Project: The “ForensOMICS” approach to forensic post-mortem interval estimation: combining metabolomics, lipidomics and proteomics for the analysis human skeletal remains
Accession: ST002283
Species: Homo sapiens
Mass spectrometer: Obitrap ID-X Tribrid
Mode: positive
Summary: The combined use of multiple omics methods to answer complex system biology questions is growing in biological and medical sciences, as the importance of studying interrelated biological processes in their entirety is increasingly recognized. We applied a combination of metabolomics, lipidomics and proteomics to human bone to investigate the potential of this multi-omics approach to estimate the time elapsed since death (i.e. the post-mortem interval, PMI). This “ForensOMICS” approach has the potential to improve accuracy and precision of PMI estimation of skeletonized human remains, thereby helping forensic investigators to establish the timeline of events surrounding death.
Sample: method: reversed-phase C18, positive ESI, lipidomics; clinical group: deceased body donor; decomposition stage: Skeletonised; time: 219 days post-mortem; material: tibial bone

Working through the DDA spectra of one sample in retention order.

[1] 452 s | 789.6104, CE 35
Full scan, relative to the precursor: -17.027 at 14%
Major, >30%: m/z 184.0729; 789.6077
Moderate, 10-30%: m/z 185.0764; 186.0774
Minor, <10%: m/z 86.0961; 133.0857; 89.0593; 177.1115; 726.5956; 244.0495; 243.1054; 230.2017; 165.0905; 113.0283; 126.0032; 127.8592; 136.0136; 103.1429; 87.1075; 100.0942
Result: The ion is C43H86N2O8P+. This ion alone may not settle the call.
Peak formulas, by exact mass: 789.6077 precursor; 184.0729 C5H15NO4P+; 165.0905 C10H13O2+; 86.0961 C5H12N+

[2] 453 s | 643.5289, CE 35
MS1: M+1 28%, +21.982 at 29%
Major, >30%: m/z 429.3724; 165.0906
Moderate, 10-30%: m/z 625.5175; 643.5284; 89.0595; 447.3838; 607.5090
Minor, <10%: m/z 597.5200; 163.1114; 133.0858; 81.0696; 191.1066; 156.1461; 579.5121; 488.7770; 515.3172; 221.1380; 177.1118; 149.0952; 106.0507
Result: Ion C41H71O5+, likely [M+H]+ of C41H70O5; structure open.
Peak formulas, by exact mass: 643.5284 precursor; 625.5175 C41H69O4+; 607.5090 C41H67O3+; 597.5200 C40H69O3+; 579.5121 C40H67O2+; 447.3838 C29H51O3+; 429.3724 C29H49O2+; 191.1066 C12H15O2+; 165.0906 C10H13O2+; 163.1114 C11H15O+; 149.0952 C10H13O+; 81.0696 C6H9+

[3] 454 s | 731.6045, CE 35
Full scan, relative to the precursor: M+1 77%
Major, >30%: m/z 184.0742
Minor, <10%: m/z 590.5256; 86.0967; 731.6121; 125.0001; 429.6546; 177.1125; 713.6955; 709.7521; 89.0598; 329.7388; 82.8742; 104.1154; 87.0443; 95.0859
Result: Lipid: SM 36:1;O2 (C41H83N2O6P, [M+H]+).
Peak formulas, by exact mass: 731.6121 precursor; 590.5256 C34H73NO4P+; 184.0742 C12H10NO+; 125.0001 C2H6O4P+; 86.0967 C5H12N+
